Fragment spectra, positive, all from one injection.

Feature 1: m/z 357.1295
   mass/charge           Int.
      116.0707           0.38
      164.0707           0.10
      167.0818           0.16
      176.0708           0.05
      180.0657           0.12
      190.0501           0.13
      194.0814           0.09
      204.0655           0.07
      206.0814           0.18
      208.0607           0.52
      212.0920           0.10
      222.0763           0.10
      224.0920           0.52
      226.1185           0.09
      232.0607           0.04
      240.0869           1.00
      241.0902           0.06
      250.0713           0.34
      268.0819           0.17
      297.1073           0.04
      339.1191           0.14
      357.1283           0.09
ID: Tentative composition C15H21N2O8+. tR 133 s.
Assigned peaks: m/z 116.0707 C5H10NO2+; m/z 164.0707 C9H10NO2+ (C6H11NO6 lost); m/z 167.0818 C8H11N2O2+ (C7H10O6 lost); m/z 176.0708 C10H10NO2+ (C5H11NO6 lost); m/z 180.0657 C9H10NO3+ (C6H11NO5 lost); m/z 190.0501 C10H8NO3+ (C5H13NO5 lost); m/z 194.0814 C10H12NO3+ (C5H9NO5 lost); m/z 204.0655 C11H10NO3+ (C4H11NO5 lost); m/z 206.0814 C11H12NO3+ (C4H9NO5 lost); m/z 208.0607 C10H10NO4+ (C5H11NO4 lost); m/z 212.0920 C10H14NO4+ (C5H7NO4 lost); m/z 222.0763 C11H12NO4+ (C4H9NO4 lost); m/z 224.0920 C11H14NO4+ (C4H7NO4 lost); m/z 232.0607 C12H10NO4+ (C3H11NO4 lost); m/z 240.0869 C11H14NO5+ (C4H7NO3 lost); m/z 250.0713 C12H12NO5+ (C3H9NO3 lost); m/z 268.0819 C12H14NO6+ (C3H7NO2 lost); m/z 339.1191 C15H19N2O7+ (H2O lost); m/z 357.1283 precursor

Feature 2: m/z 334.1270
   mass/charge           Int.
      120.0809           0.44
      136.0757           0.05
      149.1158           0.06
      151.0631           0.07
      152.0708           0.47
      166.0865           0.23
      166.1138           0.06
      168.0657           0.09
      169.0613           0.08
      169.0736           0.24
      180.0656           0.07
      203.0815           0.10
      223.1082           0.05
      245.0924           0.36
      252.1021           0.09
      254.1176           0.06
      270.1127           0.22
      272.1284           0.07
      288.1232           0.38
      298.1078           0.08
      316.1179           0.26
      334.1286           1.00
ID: Likely formula C17H19NO6 ([M+H]+, ion C17H20NO6+). tR 140 s.
Assigned peaks: m/z 120.0809 C8H10N+; m/z 136.0757 C8H10NO+ (C9H10O5 lost); m/z 151.0631 C8H9NO2+•; m/z 152.0708 C8H10NO2+ (C9H10O4 lost); m/z 166.0865 C9H12NO2+ (C8H8O4 lost); m/z 168.0657 C8H10NO3+ (C9H10O3 lost); m/z 169.0736 C8H11NO3+•; m/z 180.0656 C9H10NO3+ (C8H10O3 lost); m/z 252.1021 C16H14NO2+ (CH6O4 lost); m/z 254.1176 C16H16NO2+ (CH4O4 lost); m/z 270.1127 C16H16NO3+ (CH2O2 + H2O lost); m/z 272.1284 C16H18NO3+ (CH2O3 lost); m/z 288.1232 C16H18NO4+ (CH2O2 lost); m/z 298.1078 C17H16NO4+ (2 H2O lost); m/z 316.1179 C17H18NO5+ (H2O lost); m/z 334.1286 precursor

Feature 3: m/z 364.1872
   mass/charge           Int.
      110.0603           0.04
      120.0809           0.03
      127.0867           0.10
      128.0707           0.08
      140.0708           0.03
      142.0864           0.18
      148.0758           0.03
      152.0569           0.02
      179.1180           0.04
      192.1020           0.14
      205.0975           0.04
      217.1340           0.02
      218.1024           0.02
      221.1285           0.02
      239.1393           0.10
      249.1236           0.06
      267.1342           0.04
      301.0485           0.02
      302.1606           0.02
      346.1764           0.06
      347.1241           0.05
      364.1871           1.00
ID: Likely formula C18H25N3O5 ([M+H]+, ion C18H26N3O5+). tR 140 s.
Assigned peaks: m/z 110.0603 C6H8NO+; m/z 120.0809 C8H10N+; m/z 127.0867 C6H11N2O+; m/z 128.0707 C6H10NO2+; m/z 140.0708 C7H10NO2+; m/z 142.0864 C7H12NO2+; m/z 148.0758 C9H10NO+; m/z 179.1180 C10H15N2O+ (C8H11NO4 lost); m/z 192.1020 C11H14NO2+ (C7H12N2O3 lost); m/z 205.0975 C11H13N2O2+ (C7H13NO3 lost); m/z 217.1340 C13H17N2O+ (C5H9NO4 lost); m/z 218.1024 C9H16NO5+ (C9H10N2 lost); m/z 221.1285 C12H17N2O2+ (C6H9NO3 lost); m/z 239.1393 C12H19N2O3+ (C6H7NO2 lost); m/z 249.1236 C13H17N2O3+ (C5H9NO2 lost); m/z 267.1342 C13H19N2O4+ (C5H7NO lost); m/z 346.1764 C18H24N3O4+ (H2O lost); m/z 364.1871 precursor

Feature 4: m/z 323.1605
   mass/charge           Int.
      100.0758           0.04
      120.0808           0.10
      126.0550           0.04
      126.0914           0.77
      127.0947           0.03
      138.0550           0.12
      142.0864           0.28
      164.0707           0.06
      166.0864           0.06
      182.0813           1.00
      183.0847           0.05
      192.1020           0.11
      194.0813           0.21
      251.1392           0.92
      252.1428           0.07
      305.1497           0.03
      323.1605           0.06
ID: Tentative composition C16H23N2O5+. tR 144 s.
Assigned peaks: m/z 120.0808 C8H10N+; m/z 126.0914 C7H12NO+ (C9H11NO4 lost); m/z 138.0550 C7H8NO2+ (C9H15NO3 lost); m/z 142.0864 C7H12NO2+ (C9H11NO3 lost); m/z 164.0707 C9H10NO2+ (C7H13NO3 lost); m/z 166.0864 C9H12NO2+ (C7H11NO3 lost); m/z 182.0813 C9H12NO3+ (C7H11NO2 lost); m/z 192.1020 C11H14NO2+ (C5H9NO3 lost); m/z 194.0813 C10H12NO3+ (C6H11NO2 lost); m/z 251.1392 C13H19N2O3+ (C3H4O2 lost); m/z 323.1605 precursor

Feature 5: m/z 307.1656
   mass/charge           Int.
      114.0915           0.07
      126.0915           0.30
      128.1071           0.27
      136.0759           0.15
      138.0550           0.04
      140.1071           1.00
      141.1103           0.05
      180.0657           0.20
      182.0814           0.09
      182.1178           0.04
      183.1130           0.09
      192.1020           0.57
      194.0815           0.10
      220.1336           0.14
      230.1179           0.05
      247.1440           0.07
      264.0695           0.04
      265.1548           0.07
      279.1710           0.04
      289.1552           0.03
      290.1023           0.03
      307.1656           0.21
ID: Tentative composition C16H23N2O4+. tR 149 s.
Assigned peaks: m/z 114.0915 C6H12NO+ (C10H11NO3 lost); m/z 126.0915 C7H12NO+ (C9H11NO3 lost); m/z 128.1071 C7H14NO+ (C9H9NO3 lost); m/z 136.0759 C8H10NO+ (C8H13NO3 lost); m/z 140.1071 C8H14NO+ (C8H9NO3 lost); m/z 180.0657 C9H10NO3+ (C7H13NO lost); m/z 182.0814 C9H12NO3+ (C7H11NO lost); m/z 183.1130 C9H15N2O2+ (C7H8O2 lost); m/z 192.1020 C11H14NO2+ (C5H9NO2 lost); m/z 194.0815 C10H12NO3+ (C6H11NO lost); m/z 220.1336 C13H18NO2+ (C3H5NO2 lost); m/z 230.1179 C14H16NO2+ (C2H7NO2 lost); m/z 247.1440 C14H19N2O2+ (C2H4O2 lost); m/z 265.1548 C14H21N2O3+ (C2H2O lost); m/z 307.1656 precursor

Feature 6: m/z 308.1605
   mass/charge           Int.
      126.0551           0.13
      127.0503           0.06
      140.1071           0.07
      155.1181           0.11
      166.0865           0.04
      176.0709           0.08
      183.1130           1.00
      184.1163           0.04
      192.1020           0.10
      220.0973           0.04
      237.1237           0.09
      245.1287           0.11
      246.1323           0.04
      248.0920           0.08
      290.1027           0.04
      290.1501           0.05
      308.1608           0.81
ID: Tentative composition C15H22N3O4+. tR 153 s.
Assigned peaks: m/z 126.0551 C6H8NO2+ (C9H14N2O2 lost); m/z 127.0503 C5H7N2O2+ (C10H15NO2 lost); m/z 140.1071 C8H14NO+ (C7H8N2O3 lost); m/z 155.1181 C8H15N2O+ (C7H7NO3 lost); m/z 176.0709 C10H10NO2+ (C5H12N2O2 lost); m/z 183.1130 C9H15N2O2+ (C6H7NO2 lost); m/z 192.1020 C11H14NO2+ (C4H8N2O2 lost); m/z 237.1237 C12H17N2O3+ (C3H5NO lost); m/z 245.1287 C14H17N2O2+ (CH5NO2 lost); m/z 248.0920 C13H14NO4+ (C2H8N2 lost); m/z 290.1501 C15H20N3O3+ (H2O lost); m/z 308.1608 precursor

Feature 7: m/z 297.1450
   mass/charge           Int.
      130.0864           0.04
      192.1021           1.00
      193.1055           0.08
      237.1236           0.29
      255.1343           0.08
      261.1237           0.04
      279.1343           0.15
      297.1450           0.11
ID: Likely formula C14H20N2O5 ([M+H]+, ion C14H21N2O5+). Class: Carboxylic acids and derivatives. tR 161 s.
Assigned peaks: m/z 192.1021 C11H14NO2+ (C3H7NO3 lost); m/z 237.1236 C12H17N2O3+ (C2H4O2 lost); m/z 255.1343 C12H19N2O4+ (C2H2O lost); m/z 279.1343 C14H19N2O4+ (H2O lost); m/z 297.1450 precursor
Possible structures for C14H20N2O5 [M+H]+ (probability): CC(=O)NC(CCCCNCC(=O)c1ccco1)C(=O)O (in silico) 0.17; none of these 0.83

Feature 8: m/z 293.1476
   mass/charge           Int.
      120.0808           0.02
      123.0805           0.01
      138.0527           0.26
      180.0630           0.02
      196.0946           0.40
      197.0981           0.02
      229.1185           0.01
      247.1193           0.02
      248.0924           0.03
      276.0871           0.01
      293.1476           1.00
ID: Likely formula C13H22N2O4 ([M+Na]+, ion C13H22N2NaO4+). tR 163 s.
Assigned peaks: m/z 138.0527 C5H9NNaO2+ (C8H13NO2 lost); m/z 180.0630 C7H11NNaO3+ (C6H11NO lost); m/z 196.0946 C8H15NNaO3+ (C5H7NO lost); m/z 293.1476 precursor
Possible structures for C13H22N2O4 [M+Na]+ (probability): CCC(C)C(NC(C)=O)C(=O)N1CCCC1C(=O)O (in silico) 0.06; CC(=O)NC(CC(C)C)C(=O)N1CCCC1C(=O)O 0.04; none of these 0.90

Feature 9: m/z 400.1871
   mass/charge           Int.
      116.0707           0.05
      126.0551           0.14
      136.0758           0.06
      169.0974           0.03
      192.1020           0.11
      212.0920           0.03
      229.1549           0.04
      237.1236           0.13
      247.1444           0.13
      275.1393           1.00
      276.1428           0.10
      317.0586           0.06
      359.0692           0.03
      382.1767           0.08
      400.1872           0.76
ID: The ion is C21H26N3O5+. tR 168 s.
Assigned peaks: m/z 116.0707 C5H10NO2+; m/z 126.0551 C6H8NO2+; m/z 136.0758 C8H10NO+; m/z 192.1020 C11H14NO2+; m/z 237.1236 C12H17N2O3+ (C9H9NO2 lost); m/z 247.1444 C14H19N2O2+ (C7H7NO3 lost); m/z 275.1393 C15H19N2O3+ (C6H7NO2 lost); m/z 382.1767 C21H24N3O4+ (H2O lost); m/z 400.1872 precursor

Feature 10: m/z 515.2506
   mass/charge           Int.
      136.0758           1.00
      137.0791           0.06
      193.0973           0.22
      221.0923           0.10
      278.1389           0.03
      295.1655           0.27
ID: Likely formula C26H34N4O7 ([M+H]+, ion C26H35N4O7+). Class: Polypeptides. tR 173 s.
Assigned peaks: m/z 136.0758 C8H10NO+; m/z 193.0973 C10H13N2O2+; m/z 221.0923 C11H13N2O3+; m/z 295.1655 C15H23N2O4+
Possible structures for C26H34N4O7 [M+H]+ (probability): CC(C)CC(NC(=O)C(Cc1ccc(O)cc1)NC(=O)C(Cc1ccc(O)cc1)NC(=O)CN)C(=O)O (in silico) 0.22; CCC(C)C(NC(=O)C(Cc1ccc(O)cc1)NC(=O)C(Cc1ccc(O)cc1)NC(=O)CN)C(=O)O (in silico) 0.03; none of these 0.75

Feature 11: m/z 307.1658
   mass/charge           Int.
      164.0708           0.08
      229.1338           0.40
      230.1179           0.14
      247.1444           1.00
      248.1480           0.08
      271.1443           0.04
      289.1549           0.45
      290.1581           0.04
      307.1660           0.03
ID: Tentative composition C16H23N2O4+. tR 183 s.
Assigned peaks: m/z 164.0708 C9H10NO2+ (C7H13NO2 lost); m/z 229.1338 C14H17N2O+ (C2H6O3 lost); m/z 230.1179 C14H16NO2+ (C2H7NO2 lost); m/z 247.1444 C14H19N2O2+ (C2H4O2 lost); m/z 271.1443 C16H19N2O2+ (2 H2O lost); m/z 289.1549 C16H21N2O3+ (H2O lost); m/z 307.1660 precursor

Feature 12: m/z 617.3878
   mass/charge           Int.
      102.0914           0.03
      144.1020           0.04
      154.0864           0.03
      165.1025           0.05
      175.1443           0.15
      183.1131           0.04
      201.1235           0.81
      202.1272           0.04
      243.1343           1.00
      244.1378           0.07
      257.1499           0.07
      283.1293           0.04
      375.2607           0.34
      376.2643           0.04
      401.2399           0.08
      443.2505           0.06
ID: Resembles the [M+H]+ spectrum of deferoxamine (CC(=O)N(O)CCCCCNC(=O)CCC(=O)N(O)CCCCCNC(=O)CCC(=O)N(O)CCCCCN, m/z 561.3606); the precursor differs by +C3H4O. (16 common, 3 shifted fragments) Likely C28H52N6O9, observed as [M+H]+. The link is tentative. tR 184 s.
Assigned peaks: m/z 102.0914 C5H12NO+; m/z 144.1020 C7H14NO2+; m/z 154.0864 C8H12NO2+; m/z 165.1025 C9H13N2O+; m/z 175.1443 C8H19N2O2+; m/z 183.1131 C9H15N2O2+; m/z 201.1235 C9H17N2O3+; m/z 243.1343 C11H19N2O4+; m/z 257.1499 C12H21N2O4+; m/z 375.2607 C17H35N4O5+; m/z 401.2399 C18H33N4O6+; m/z 443.2505 C20H35N4O7+ (C8H18N2O2 lost)

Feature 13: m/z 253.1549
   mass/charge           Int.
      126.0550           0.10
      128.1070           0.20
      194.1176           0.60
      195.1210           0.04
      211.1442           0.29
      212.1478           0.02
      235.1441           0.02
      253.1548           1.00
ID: Likely formula C13H20N2O3 ([M+H]+, ion C13H21N2O3+). tR 188 s.
Assigned peaks: m/z 126.0550 C6H8NO2+ (C7H13NO lost); m/z 128.1070 C7H14NO+ (C6H7NO2 lost); m/z 194.1176 C11H16NO2+ (C2H5NO lost); m/z 211.1442 C11H19N2O2+ (C2H2O lost); m/z 253.1548 precursor

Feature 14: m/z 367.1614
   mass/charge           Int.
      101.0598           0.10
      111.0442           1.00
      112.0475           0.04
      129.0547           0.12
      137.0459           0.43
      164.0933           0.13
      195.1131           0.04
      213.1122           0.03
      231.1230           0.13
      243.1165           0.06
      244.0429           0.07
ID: Likely formula C16H22N4O6 ([M+H]+, ion C16H23N4O6+). Class: Purine nucleosides. tR 190 s.
Assigned peaks: m/z 101.0598 C5H9O2+; m/z 111.0442 C6H7O2+; m/z 129.0547 C6H9O3+; m/z 137.0459 C5H5N4O+; m/z 195.1131 C10H15N2O2+ (C6H8N2O4 lost); m/z 231.1230 C11H19O5+ (C5H4N4O lost)

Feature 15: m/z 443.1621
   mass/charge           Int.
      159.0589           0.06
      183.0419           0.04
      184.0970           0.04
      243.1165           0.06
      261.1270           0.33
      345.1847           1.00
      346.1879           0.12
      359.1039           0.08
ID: Likely formula C16H31N2O8PS ([M+H]+, ion C16H32N2O8PS+). Class: Carboxylic acids and derivatives. tR 202 s.
Assigned peaks: m/z 159.0589 C6H11N2OS+; m/z 184.0970 C9H14NO3+; m/z 243.1165 C11H19N2O2S+; m/z 261.1270 C11H21N2O3S+ (C5H11O5P lost); m/z 345.1847 C16H29N2O4S+ (H3PO4 lost); m/z 359.1039 C11H24N2O7PS+ (C5H8O lost)
Possible structures for C16H31N2O8PS [M+H]+ (probability): CCCCC(=O)SCCNC(=O)CCNC(=O)C(O)C(C)(C)COP(=O)(O)O (in silico) 0.13; CC(C)CC(=O)SCCNC(=O)CCNC(=O)C(O)C(C)(C)COP(=O)(O)O (in silico) 0.06; none of these 0.81

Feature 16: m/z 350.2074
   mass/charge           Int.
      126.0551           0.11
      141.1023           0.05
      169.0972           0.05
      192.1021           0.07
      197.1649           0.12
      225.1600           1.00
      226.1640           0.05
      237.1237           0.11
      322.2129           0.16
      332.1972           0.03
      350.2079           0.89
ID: Likely formula C18H27N3O4 ([M+H]+, ion C18H28N3O4+). tR 215 s.
Assigned peaks: m/z 126.0551 C6H8NO2+; m/z 141.1023 C7H13N2O+; m/z 169.0972 C8H13N2O2+ (C10H15NO2 lost); m/z 192.1021 C11H14NO2+ (C7H14N2O2 lost); m/z 197.1649 C11H21N2O+ (C7H7NO3 lost); m/z 225.1600 C12H21N2O2+ (C6H7NO2 lost); m/z 237.1237 C12H17N2O3+ (C6H11NO lost); m/z 322.2129 C17H28N3O3+ (CO lost); m/z 350.2079 precursor

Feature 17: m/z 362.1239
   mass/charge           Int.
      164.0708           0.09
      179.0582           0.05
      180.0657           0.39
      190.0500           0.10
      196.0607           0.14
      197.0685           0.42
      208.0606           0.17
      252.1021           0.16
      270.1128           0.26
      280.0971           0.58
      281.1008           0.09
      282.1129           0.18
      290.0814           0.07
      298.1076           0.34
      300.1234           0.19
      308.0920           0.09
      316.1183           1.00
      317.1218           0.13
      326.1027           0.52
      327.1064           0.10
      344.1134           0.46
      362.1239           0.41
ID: Likely formula C18H19NO7 ([M+H]+, ion C18H20NO7+). tR 223 s.
Assigned peaks: m/z 164.0708 C9H10NO2+ (C9H10O5 lost); m/z 180.0657 C9H10NO3+ (C9H10O4 lost); m/z 190.0500 C10H8NO3+ (C8H12O4 lost); m/z 196.0607 C9H10NO4+ (C9H10O3 lost); m/z 197.0685 C9H11NO4+•; m/z 208.0606 C10H10NO4+ (C8H10O3 lost); m/z 252.1021 C16H14NO2+ (C2H6O5 lost); m/z 270.1128 C16H16NO3+ (C2H4O4 lost); m/z 280.0971 C17H14NO3+ (CH6O4 lost); m/z 282.1129 C17H16NO3+ (CH4O4 lost); m/z 290.0814 C18H12NO3+ (H8O4 lost); m/z 298.1076 C17H16NO4+ (CH2O2 + H2O lost); m/z 300.1234 C17H18NO4+ (CH2O3 lost); m/z 308.0920 C18H14NO4+ (3 H2O lost); m/z 316.1183 C17H18NO5+ (CH2O2 lost); m/z 326.1027 C18H16NO5+ (2 H2O lost); m/z 344.1134 C18H18NO6+ (H2O lost); m/z 362.1239 precursor

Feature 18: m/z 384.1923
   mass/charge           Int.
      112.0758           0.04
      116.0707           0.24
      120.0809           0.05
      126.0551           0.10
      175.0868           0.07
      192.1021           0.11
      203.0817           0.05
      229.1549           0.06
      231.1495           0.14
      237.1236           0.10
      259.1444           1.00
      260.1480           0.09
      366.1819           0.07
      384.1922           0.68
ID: Likely formula C21H25N3O4 ([M+H]+, ion C21H26N3O4+). Class: Carboxylic acids and derivatives. tR 225 s.
Assigned peaks: m/z 112.0758 C6H10NO+; m/z 116.0707 C5H10NO2+; m/z 120.0809 C8H10N+; m/z 126.0551 C6H8NO2+; m/z 175.0868 C10H11N2O+; m/z 192.1021 C11H14NO2+ (C10H12N2O2 lost); m/z 203.0817 C11H11N2O2+ (C10H15NO2 lost); m/z 229.1549 C11H21N2O3+ (C10H5NO lost); m/z 231.1495 C14H19N2O+ (C7H7NO3 lost); m/z 237.1236 C12H17N2O3+ (C9H9NO lost); m/z 259.1444 C15H19N2O2+ (C6H7NO2 lost); m/z 366.1819 C21H24N3O3+ (H2O lost); m/z 384.1922 precursor

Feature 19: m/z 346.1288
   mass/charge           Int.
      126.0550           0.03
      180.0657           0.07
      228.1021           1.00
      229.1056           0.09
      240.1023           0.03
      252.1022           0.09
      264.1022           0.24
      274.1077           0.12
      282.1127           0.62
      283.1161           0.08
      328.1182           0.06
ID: Likely formula C18H19NO6 ([M+H]+, ion C18H20NO6+). tR 229 s.
Assigned peaks: m/z 180.0657 C9H10NO3+ (C9H10O3 lost); m/z 228.1021 C14H14NO2+ (C4H6O4 lost); m/z 252.1022 C16H14NO2+ (C2H6O4 lost); m/z 264.1022 C17H14NO2+ (CH6O4 lost); m/z 274.1077 C15H16NO4+ (C3H4O2 lost); m/z 282.1127 C17H16NO3+ (CH2O2 + H2O lost); m/z 328.1182 C18H18NO5+ (H2O lost)

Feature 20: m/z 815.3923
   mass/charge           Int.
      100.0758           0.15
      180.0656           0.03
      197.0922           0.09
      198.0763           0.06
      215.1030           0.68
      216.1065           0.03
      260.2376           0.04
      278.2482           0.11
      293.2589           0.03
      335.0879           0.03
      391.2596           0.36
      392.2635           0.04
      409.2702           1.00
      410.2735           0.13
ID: No annotation. tR 356 s.

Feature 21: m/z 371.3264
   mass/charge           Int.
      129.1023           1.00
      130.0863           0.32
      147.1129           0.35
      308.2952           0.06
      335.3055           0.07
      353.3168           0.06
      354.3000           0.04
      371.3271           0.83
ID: The ion is C21H43N2O3+. tR 384 s.
Assigned peaks: m/z 129.1023 C6H13N2O+; m/z 130.0863 C6H12NO2+; m/z 147.1129 C6H15N2O2+; m/z 308.2952 C20H38NO+ (CH5NO2 lost); m/z 335.3055 C21H39N2O+ (2 H2O lost); m/z 353.3168 C21H41N2O2+ (H2O lost); m/z 354.3000 C21H40NO3+ (NH3 lost); m/z 371.3271 precursor

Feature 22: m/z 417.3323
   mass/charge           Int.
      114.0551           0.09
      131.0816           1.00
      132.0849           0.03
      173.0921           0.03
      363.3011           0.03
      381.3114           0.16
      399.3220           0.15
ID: Likely formula C22H44N2O5 ([M+H]+, ion C22H45N2O5+). Class: Carboxylic acids and derivatives. tR 386 s.
Assigned peaks: m/z 114.0551 C5H8NO2+; m/z 131.0816 C5H11N2O2+; m/z 381.3114 C22H41N2O3+ (2 H2O lost); m/z 399.3220 C22H43N2O4+ (H2O lost)

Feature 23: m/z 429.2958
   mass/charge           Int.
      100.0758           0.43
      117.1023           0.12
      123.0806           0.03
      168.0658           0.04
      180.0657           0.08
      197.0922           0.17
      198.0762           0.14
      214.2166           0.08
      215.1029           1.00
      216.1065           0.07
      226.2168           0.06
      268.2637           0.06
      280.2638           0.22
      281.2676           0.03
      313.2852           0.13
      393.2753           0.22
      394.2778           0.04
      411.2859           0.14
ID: Likely formula C22H40N2O6 ([M+H]+, ion C22H41N2O6+). tR 405 s.
Assigned peaks: m/z 100.0758 C5H10NO+; m/z 117.1023 C5H13N2O+; m/z 168.0658 C8H10NO3+; m/z 180.0657 C9H10NO3+; m/z 197.0922 C9H13N2O3+; m/z 198.0762 C9H12NO4+; m/z 214.2166 C13H28NO+; m/z 215.1029 C9H15N2O4+; m/z 226.2168 C14H28NO+; m/z 268.2637 C17H34NO+ (C5H7NO5 lost); m/z 280.2638 C18H34NO+ (C4H7NO5 lost); m/z 313.2852 C18H37N2O2+ (C4H4O4 lost); m/z 393.2753 C22H37N2O4+ (2 H2O lost); m/z 411.2859 C22H39N2O5+ (H2O lost)

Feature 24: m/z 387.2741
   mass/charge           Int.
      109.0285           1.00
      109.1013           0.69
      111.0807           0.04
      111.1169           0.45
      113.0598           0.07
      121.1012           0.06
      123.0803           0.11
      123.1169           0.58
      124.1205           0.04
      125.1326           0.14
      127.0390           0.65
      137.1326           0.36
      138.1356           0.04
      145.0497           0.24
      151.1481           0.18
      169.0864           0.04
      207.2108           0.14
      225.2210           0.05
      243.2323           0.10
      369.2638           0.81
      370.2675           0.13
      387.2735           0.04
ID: Tentative composition C21H39O6+. tR 412 s.
Assigned peaks: m/z 109.0285 C6H5O2+; m/z 109.1013 C8H13+; m/z 111.1169 C8H15+; m/z 113.0598 C6H9O2+; m/z 121.1012 C9H13+; m/z 123.0803 C8H11O+; m/z 123.1169 C9H15+; m/z 125.1326 C9H17+; m/z 127.0390 C6H7O3+; m/z 137.1326 C10H17+; m/z 145.0497 C6H9O4+; m/z 151.1481 C11H19+; m/z 207.2108 C15H27+ (C6H12O6 lost); m/z 225.2210 C15H29O+ (C6H10O5 lost); m/z 243.2323 C15H31O2+ (C6H8O4 lost); m/z 369.2638 C21H37O5+ (H2O lost); m/z 387.2735 precursor

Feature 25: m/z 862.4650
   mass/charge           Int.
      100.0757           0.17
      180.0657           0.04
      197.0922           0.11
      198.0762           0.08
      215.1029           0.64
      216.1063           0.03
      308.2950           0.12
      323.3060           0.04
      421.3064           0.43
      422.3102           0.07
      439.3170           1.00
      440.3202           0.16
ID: Not annotated. tR 418 s.

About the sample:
Source: Herbiconiux sp. YR403
MS platform: Q Exactive
Method: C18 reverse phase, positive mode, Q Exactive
Material: culture supernatant
Strain: Herbiconiux sp. YR403
Medium: R2A
Extract: methanol-water (1:1)
Study: Populus trees 153 microbial isolates
